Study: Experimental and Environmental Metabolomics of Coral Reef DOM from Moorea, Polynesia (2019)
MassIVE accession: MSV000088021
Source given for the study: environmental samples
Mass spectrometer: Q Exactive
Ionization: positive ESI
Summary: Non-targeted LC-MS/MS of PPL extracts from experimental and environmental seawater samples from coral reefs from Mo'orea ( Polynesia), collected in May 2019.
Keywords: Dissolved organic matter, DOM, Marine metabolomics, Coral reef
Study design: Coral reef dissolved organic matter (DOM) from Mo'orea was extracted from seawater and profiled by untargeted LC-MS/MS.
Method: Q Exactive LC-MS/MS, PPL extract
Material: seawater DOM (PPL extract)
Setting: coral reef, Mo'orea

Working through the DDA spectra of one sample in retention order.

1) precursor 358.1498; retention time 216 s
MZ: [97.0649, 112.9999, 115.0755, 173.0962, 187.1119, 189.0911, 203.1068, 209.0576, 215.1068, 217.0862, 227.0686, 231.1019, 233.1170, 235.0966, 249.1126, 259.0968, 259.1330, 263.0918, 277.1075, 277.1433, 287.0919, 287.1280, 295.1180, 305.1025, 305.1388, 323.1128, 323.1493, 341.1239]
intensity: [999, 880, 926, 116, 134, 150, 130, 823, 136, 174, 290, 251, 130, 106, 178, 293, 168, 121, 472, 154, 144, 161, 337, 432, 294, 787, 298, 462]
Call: Ion C16H24NO8+, likely [M+NH4]+ of C16H20O8; structure open. Confidence 0.99.
Peak assignments: 97.0649 = C6H9O+ | 115.0755 = C6H11O2+ | 173.0962 = C12H13O+ | 187.1119 = C13H15O+ | 189.0911 = C12H13O2+ | 203.1068 = C13H15O2+ | 215.1068 = C14H15O2+ | 217.0862 = C13H13O3+ | 231.1019 = C14H15O3+ | 233.1170 = C14H17O3+ | 235.0966 = C13H15O4+ | 249.1126 = C14H17O4+ | 259.0968 = C15H15O4+ | 263.0918 = C14H15O5+ | 277.1075 = C15H17O5+ | 287.0919 = C16H15O5+ | 295.1180 = C15H19O6+ | 305.1025 = C16H17O6+ | 323.1128 = C16H19O7+ | 341.1239 = C16H21O8+

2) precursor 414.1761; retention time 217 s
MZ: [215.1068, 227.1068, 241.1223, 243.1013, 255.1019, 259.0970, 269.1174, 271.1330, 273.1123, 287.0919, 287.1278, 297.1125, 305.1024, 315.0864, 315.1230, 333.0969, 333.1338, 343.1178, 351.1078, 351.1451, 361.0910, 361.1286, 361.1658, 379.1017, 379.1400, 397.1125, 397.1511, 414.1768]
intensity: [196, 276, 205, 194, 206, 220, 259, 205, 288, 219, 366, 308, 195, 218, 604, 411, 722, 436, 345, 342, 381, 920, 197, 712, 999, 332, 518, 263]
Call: Ion C19H28NO9+, likely [M+NH4]+ of C19H24O9; structure open. Confidence 0.99.
Peak assignments: 215.1068 = C14H15O2+ | 227.1068 = C15H15O2+ | 241.1223 = C16H17O2+ | 255.1019 = C16H15O3+ | 269.1174 = C17H17O3+ | 271.1330 = C17H19O3+ | 273.1123 = C16H17O4+ | 287.0919 = C16H15O5+ | 287.1278 = C17H19O4+ | 297.1125 = C18H17O4+ | 305.1024 = C16H17O6+ | 315.0864 = C17H15O6+ | 315.1230 = C18H19O5+ | 333.0969 = C17H17O7+ | 333.1338 = C18H21O6+ | 343.1178 = C19H19O6+ | 351.1078 = C17H19O8+ | 361.1286 = C19H21O7+ | 379.1400 = C19H23O8+ | 414.1768 = C19H28NO9+ (precursor)

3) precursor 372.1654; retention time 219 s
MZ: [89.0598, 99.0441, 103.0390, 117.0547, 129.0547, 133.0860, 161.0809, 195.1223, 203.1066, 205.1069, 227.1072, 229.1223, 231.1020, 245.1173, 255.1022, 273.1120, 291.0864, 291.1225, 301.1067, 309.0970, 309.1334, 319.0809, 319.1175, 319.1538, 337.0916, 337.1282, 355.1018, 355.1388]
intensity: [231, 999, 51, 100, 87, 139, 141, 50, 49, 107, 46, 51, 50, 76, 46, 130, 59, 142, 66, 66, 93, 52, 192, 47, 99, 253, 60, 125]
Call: Ion C17H26NO8+, likely [M+NH4]+ of C17H22O8; structure open. Confidence 0.98.
Peak assignments: 89.0598 = C4H9O2+ | 99.0441 = C5H7O2+ | 103.0390 = C4H7O3+ | 117.0547 = C5H9O3+ | 129.0547 = C6H9O3+ | 133.0860 = C6H13O3+ | 161.0809 = C7H13O4+ | 195.1223 = C8H19O5+ | 203.1066 = C13H15O2+ | 205.1069 = C9H17O5+ | 227.1072 = C15H15O2+ | 229.1223 = C15H17O2+ | 231.1020 = C14H15O3+ | 245.1173 = C15H17O3+ | 255.1022 = C16H15O3+ | 273.1120 = C16H17O4+ | 291.0864 = C15H15O6+ | 291.1225 = C16H19O5+ | 301.1067 = C17H17O5+ | 309.0970 = C15H17O7+ | 309.1334 = C16H21O6+ | 319.1175 = C17H19O6+ | 337.1282 = C17H21O7+ | 355.1388 = C17H23O8+

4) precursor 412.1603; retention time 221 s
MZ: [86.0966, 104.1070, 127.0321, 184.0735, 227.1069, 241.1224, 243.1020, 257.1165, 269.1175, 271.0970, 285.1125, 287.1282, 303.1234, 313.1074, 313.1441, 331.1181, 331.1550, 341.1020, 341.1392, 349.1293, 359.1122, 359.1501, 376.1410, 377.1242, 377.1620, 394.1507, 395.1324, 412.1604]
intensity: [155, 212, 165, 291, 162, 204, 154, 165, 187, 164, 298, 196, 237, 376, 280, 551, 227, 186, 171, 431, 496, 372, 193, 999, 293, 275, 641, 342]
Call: Ion formula C19H26NO9+; adduct and structure open. Confidence 0.99.
Peak assignments: 184.0735 = C9H12O4+• | 227.1069 = C15H15O2+ | 241.1224 = C16H17O2+ | 243.1020 = C15H15O3+ | 257.1165 = C16H17O3+ | 269.1175 = C17H17O3+ | 271.0970 = C16H15O4+ | 285.1125 = C17H17O4+ | 287.1282 = C17H19O4+ | 303.1234 = C17H19O5+ | 313.1074 = C18H17O5+ | 331.1181 = C18H19O6+ | 341.1020 = C19H17O6+ | 349.1293 = C18H21O7+ | 359.1122 = C19H19O7+ | 377.1242 = C19H21O8+ | 394.1507 = C19H24NO8+ | 412.1604 = C19H26NO9+ (precursor)

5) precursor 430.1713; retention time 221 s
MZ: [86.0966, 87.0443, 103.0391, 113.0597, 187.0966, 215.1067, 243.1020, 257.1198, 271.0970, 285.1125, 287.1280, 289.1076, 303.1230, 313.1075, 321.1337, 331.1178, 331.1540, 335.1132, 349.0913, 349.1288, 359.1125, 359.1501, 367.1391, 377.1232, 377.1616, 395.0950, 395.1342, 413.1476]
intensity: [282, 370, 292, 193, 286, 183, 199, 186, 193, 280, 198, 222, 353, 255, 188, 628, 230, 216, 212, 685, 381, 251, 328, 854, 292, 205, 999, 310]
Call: Ion formula C19H28NO10+; adduct and structure open. Confidence 1.00.
Peak assignments: 87.0443 = C4H7O2+ | 103.0391 = C4H7O3+ | 113.0597 = C6H9O2+ | 187.0966 = C9H15O4+ | 215.1067 = C14H15O2+ | 271.0970 = C16H15O4+ | 285.1125 = C17H17O4+ | 287.1280 = C17H19O4+ | 289.1076 = C16H17O5+ | 303.1230 = C17H19O5+ | 313.1075 = C18H17O5+ | 321.1337 = C17H21O6+ | 331.1178 = C18H19O6+ | 335.1132 = C17H19O7+ | 349.0913 = C17H17O8+ | 349.1288 = C18H21O7+ | 359.1125 = C19H19O7+ | 367.1391 = C18H23O8+ | 377.1232 = C19H21O8+ | 395.1342 = C19H23O9+

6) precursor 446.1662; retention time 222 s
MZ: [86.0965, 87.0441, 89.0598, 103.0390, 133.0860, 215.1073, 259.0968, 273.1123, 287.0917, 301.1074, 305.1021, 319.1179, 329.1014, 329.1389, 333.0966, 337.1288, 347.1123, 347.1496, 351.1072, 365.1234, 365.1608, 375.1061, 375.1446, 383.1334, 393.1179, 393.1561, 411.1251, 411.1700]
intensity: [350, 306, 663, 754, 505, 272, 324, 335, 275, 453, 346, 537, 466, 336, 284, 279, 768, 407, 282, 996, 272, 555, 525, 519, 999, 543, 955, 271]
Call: Ion formula C19H28NO11+; adduct and structure open. Confidence 0.95.
Peak assignments: 87.0441 = C4H7O2+ | 89.0598 = C4H9O2+ | 103.0390 = C4H7O3+ | 133.0860 = C6H13O3+ | 215.1073 = C14H15O2+ | 273.1123 = C16H17O4+ | 287.0917 = C16H15O5+ | 301.1074 = C17H17O5+ | 305.1021 = C16H17O6+ | 319.1179 = C17H19O6+ | 329.1014 = C18H17O6+ | 333.0966 = C17H17O7+ | 337.1288 = C17H21O7+ | 347.1123 = C18H19O7+ | 351.1072 = C17H19O8+ | 365.1234 = C18H21O8+ | 383.1334 = C18H23O9+ | 393.1179 = C19H21O9+

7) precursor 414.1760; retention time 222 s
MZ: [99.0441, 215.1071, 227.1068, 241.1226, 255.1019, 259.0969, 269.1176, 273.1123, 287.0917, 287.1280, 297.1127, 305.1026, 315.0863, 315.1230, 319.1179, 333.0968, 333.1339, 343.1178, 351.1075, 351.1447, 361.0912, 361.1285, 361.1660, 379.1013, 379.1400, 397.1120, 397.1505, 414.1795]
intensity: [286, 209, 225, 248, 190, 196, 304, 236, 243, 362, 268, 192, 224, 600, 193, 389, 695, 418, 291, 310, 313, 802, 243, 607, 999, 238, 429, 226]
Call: Ion formula C19H28NO9+; adduct and structure open. Confidence 1.00.
Peak assignments: 99.0441 = C5H7O2+ | 215.1071 = C14H15O2+ | 227.1068 = C15H15O2+ | 241.1226 = C16H17O2+ | 255.1019 = C16H15O3+ | 269.1176 = C17H17O3+ | 273.1123 = C16H17O4+ | 287.0917 = C16H15O5+ | 287.1280 = C17H19O4+ | 297.1127 = C18H17O4+ | 305.1026 = C16H17O6+ | 315.0863 = C17H15O6+ | 315.1230 = C18H19O5+ | 319.1179 = C17H19O6+ | 333.0968 = C17H17O7+ | 333.1339 = C18H21O6+ | 343.1178 = C19H19O6+ | 351.1075 = C17H19O8+ | 351.1447 = C18H23O7+ | 361.1285 = C19H21O7+ | 379.1400 = C19H23O8+ | 397.1505 = C19H25O9+ | 414.1795 = C19H28NO9+ (precursor)

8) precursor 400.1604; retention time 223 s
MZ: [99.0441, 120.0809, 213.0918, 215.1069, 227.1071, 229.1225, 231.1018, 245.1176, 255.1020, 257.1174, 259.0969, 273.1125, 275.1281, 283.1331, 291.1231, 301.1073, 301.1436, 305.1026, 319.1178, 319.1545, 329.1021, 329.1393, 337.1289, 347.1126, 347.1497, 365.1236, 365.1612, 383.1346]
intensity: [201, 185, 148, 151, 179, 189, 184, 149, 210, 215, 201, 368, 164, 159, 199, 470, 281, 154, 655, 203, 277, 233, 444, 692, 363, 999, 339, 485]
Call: Ion formula C18H26NO9+; adduct and structure open. Confidence 1.00.
Peak assignments: 99.0441 = C5H7O2+ | 213.0918 = C14H13O2+ | 215.1069 = C14H15O2+ | 227.1071 = C15H15O2+ | 229.1225 = C15H17O2+ | 231.1018 = C14H15O3+ | 245.1176 = C15H17O3+ | 255.1020 = C16H15O3+ | 257.1174 = C16H17O3+ | 259.0969 = C15H15O4+ | 273.1125 = C16H17O4+ | 275.1281 = C16H19O4+ | 291.1231 = C16H19O5+ | 301.1073 = C17H17O5+ | 305.1026 = C16H17O6+ | 319.1178 = C17H19O6+ | 329.1021 = C18H17O6+ | 337.1289 = C17H21O7+ | 347.1126 = C18H19O7+ | 365.1236 = C18H21O8+ | 383.1346 = C18H23O9+

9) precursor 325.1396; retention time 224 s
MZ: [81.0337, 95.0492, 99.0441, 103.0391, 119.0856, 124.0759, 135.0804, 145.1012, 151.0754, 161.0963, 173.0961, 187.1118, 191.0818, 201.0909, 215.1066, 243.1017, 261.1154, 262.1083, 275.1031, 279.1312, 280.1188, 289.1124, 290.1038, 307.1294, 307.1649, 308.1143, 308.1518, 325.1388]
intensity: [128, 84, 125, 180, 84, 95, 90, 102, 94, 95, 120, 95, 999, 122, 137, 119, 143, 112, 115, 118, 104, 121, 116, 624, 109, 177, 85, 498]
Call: Ion formula C15H21N2O6+; adduct and structure open. Confidence 1.00.
Peak assignments: 81.0337 = C5H5O+ | 95.0492 = C6H7O+ | 99.0441 = C5H7O2+ | 103.0391 = C4H7O3+ | 119.0856 = C9H11+ | 124.0759 = C7H10NO+ | 135.0804 = C9H11O+ | 145.1012 = C11H13+ | 151.0754 = C9H11O2+ | 161.0963 = C11H13O+ | 173.0961 = C12H13O+ | 187.1118 = C13H15O+ | 191.0818 = C10H11N2O2+ | 201.0909 = C13H13O2+ | 215.1066 = C14H15O2+ | 262.1083 = C14H16NO4+ | 275.1031 = C14H15N2O4+ | 280.1188 = C14H18NO5+ | 307.1294 = C15H19N2O5+ | 325.1388 = C15H21N2O6+ (precursor)

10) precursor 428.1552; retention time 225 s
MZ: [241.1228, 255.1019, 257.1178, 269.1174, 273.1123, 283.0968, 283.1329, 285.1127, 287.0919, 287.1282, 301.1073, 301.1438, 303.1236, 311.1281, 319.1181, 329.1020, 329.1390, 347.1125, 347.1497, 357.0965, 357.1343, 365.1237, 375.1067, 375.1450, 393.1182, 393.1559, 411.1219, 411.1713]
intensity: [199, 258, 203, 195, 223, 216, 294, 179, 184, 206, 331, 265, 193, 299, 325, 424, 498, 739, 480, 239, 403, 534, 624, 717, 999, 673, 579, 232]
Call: Ion C19H26NO10+, likely [M+NH4]+ of C19H22O10; structure open. Confidence 0.90.
Peak assignments: 241.1228 = C16H17O2+ | 255.1019 = C16H15O3+ | 257.1178 = C16H17O3+ | 269.1174 = C17H17O3+ | 273.1123 = C16H17O4+ | 283.0968 = C17H15O4+ | 283.1329 = C18H19O3+ | 285.1127 = C17H17O4+ | 287.0919 = C16H15O5+ | 287.1282 = C17H19O4+ | 301.1073 = C17H17O5+ | 301.1438 = C18H21O4+ | 303.1236 = C17H19O5+ | 319.1181 = C17H19O6+ | 329.1020 = C18H17O6+ | 347.1125 = C18H19O7+ | 357.0965 = C19H17O7+ | 365.1237 = C18H21O8+ | 375.1067 = C19H19O8+ | 393.1182 = C19H21O9+

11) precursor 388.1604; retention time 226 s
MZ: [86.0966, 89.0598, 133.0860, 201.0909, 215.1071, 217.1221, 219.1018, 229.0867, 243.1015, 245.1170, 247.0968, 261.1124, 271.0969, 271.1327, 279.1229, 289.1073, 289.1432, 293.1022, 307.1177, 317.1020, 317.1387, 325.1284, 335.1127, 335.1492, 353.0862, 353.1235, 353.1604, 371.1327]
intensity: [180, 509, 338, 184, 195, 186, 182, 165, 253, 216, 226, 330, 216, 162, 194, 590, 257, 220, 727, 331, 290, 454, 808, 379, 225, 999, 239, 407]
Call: Ion C17H26NO9+, likely [M+NH4]+ of C17H22O9; structure open. Confidence 0.99.
Peak assignments: 89.0598 = C4H9O2+ | 133.0860 = C6H13O3+ | 201.0909 = C13H13O2+ | 215.1071 = C14H15O2+ | 217.1221 = C14H17O2+ | 219.1018 = C13H15O3+ | 229.0867 = C14H13O3+ | 243.1015 = C15H15O3+ | 245.1170 = C15H17O3+ | 247.0968 = C14H15O4+ | 261.1124 = C15H17O4+ | 271.0969 = C16H15O4+ | 279.1229 = C15H19O5+ | 289.1073 = C16H17O5+ | 293.1022 = C15H17O6+ | 307.1177 = C16H19O6+ | 317.1020 = C17H17O6+ | 325.1284 = C16H21O7+ | 335.1127 = C17H19O7+ | 353.1235 = C17H21O8+

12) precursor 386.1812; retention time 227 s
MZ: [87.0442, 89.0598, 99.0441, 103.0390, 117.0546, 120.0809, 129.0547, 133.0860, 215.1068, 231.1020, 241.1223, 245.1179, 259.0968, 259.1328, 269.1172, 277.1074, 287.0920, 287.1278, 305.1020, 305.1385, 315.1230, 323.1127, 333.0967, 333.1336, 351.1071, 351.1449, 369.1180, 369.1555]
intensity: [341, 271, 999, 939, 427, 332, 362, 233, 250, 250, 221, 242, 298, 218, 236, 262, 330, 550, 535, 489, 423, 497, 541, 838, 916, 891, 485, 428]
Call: Ion formula C18H28NO8+; adduct and structure open. Confidence 1.00.
Peak assignments: 87.0442 = C4H7O2+ | 89.0598 = C4H9O2+ | 99.0441 = C5H7O2+ | 103.0390 = C4H7O3+ | 117.0546 = C5H9O3+ | 129.0547 = C6H9O3+ | 133.0860 = C6H13O3+ | 241.1223 = C16H17O2+ | 245.1179 = C15H17O3+ | 259.0968 = C15H15O4+ | 259.1328 = C16H19O3+ | 269.1172 = C17H17O3+ | 277.1074 = C15H17O5+ | 287.0920 = C16H15O5+ | 287.1278 = C17H19O4+ | 305.1020 = C16H17O6+ | 305.1385 = C17H21O5+ | 315.1230 = C18H19O5+ | 323.1127 = C16H19O7+ | 333.1336 = C18H21O6+ | 351.1449 = C18H23O7+ | 369.1555 = C18H25O8+
